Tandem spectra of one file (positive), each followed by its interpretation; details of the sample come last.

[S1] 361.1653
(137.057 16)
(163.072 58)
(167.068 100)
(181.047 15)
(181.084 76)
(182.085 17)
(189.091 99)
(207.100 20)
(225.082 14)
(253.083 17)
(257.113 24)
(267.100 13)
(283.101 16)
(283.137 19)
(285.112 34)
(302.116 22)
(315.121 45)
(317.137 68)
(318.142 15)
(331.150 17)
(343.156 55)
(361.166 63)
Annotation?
Ion formula C20H25O6+; adduct and structure open. Elutes at 2.6 min.
Fragment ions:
  167.068 C9H11O3+
  181.084 C10H13O3+
  189.091 C12H13O2+
  207.100 C12H15O3+
  267.100 C17H15O3+ (loss of C3H10O3)
  285.112 C17H17O4+ (loss of C3H8O2)
  315.121 C18H19O5+ (loss of C2H6O)
  317.137 C18H21O5+ (loss of C2H4O)
  331.150 C19H23O5+ (loss of CH2O)
  343.156 C20H23O5+ (loss of H2O)
  361.166 C20H25O6+ (precursor)

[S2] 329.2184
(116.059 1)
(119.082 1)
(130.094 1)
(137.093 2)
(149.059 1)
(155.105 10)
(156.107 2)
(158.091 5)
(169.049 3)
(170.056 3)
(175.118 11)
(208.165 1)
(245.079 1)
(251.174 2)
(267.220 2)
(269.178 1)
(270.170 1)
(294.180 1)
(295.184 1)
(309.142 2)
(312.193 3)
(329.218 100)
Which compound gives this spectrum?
Likely formula C15H28N4O4 ([M+H]+, ion C15H29N4O4+). Likely class: Carboxylic acids and derivatives. Elutes at 2.7 min.
Chance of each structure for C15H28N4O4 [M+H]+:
  CCCCCC(=O)CCC(=O)NC(CCCNC(=N)N)C(=O)O (in silico) 0.08
  CCC(=O)CCCCCC(=O)NC(CCCNC(=N)N)C(=O)O (in silico) 0.03
  none of these 0.89
Fragment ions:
  119.082 C4H11N2O2+
  137.093 C4H13N2O3+
  149.059 C9H9O2+
  158.091 C6H12N3O2+
  170.056 C6H8N3O3+
  175.118 C6H15N4O2+
  208.165 C8H22N3O3+
  251.174 C14H23N2O2+ (loss of CH6N2O2)
  270.170 C14H24NO4+ (loss of CH5N3)
  294.180 C15H24N3O3+ (loss of H2O + NH3)
  312.193 C15H26N3O4+ (loss of NH3)

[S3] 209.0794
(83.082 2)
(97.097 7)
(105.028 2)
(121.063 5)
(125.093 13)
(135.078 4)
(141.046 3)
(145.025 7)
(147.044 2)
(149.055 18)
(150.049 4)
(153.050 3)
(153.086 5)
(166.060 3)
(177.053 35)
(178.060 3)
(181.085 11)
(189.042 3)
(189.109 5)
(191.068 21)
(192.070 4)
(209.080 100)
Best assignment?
Ion formula C11H13O4+; adduct and structure open. Elutes at 2.8 min.
Chance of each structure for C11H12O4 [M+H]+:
  Sinapaldehyde, COc1cc(C=CC=O)cc(OC)c1O 0.26
  COC(=O)C1=CC2OC1(C)C1(CC1)C2=O 0.03
  none of these 0.71
Fragment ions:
  121.063 C8H9O+ (loss of C3H4O3)
  135.078 C9H11O+ (loss of C2H2O3)
  147.044 C9H7O2+ (loss of C2H6O2)
  177.053 C10H9O3+ (loss of CH4O)
  181.085 C10H13O3+ (loss of CO)
  191.068 C11H11O3+ (loss of H2O)
  209.080 C11H13O4+ (precursor)

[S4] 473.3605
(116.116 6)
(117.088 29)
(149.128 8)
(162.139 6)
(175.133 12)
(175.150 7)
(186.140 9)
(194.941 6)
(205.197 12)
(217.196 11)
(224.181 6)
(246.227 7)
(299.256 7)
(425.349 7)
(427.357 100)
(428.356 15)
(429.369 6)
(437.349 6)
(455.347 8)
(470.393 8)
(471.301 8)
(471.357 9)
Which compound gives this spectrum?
Ion formula C30H49O4+; adduct and structure open. Elutes at 5.7 min.
Fragment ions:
  175.133 C9H19O3+
  217.196 C16H25+
  299.256 C18H35O3+
  427.357 C29H47O2+ (loss of CH2O2)
  429.369 C29H49O2+ (loss of CO2)
  455.347 C30H47O3+ (loss of H2O)

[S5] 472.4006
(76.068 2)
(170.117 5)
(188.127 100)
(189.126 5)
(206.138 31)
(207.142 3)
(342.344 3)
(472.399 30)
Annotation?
Ion formula C27H54NO5+; adduct and structure open. Likely class: Fatty Acyls. Elutes at 5.8 min.
Fragment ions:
  170.117 C9H16NO2+
  188.127 C9H18NO3+
  189.126 C13H17O+
  206.138 C9H20NO4+
  472.399 C27H54NO5+ (precursor)

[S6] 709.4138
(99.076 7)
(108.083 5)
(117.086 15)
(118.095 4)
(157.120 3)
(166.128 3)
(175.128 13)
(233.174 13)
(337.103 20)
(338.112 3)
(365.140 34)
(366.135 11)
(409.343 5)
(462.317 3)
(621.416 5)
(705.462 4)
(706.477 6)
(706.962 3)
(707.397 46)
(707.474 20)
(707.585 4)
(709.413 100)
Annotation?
C41H51F2N8O+ fits the precursor and fragments; [M+H]+ of C41H50F2N8O. Structure not assigned. Elutes at 5.9 min.
Fragment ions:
  108.083 C4H11FNO+
  709.413 C41H51F2N8O+ (precursor)

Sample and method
Sample origin: Homo sapiens
MS platform: maXis
Study design: Pilot drug metabolism study in healthy human volunteers who received drugs used for CYP phenotype measurement. Urine, fecal and skin samples were collected and analysed by LC-MS, with blood samples at timed points after dosing.
Sample: material: skin; clinical group: healthy
Data set: DrugMetabolism
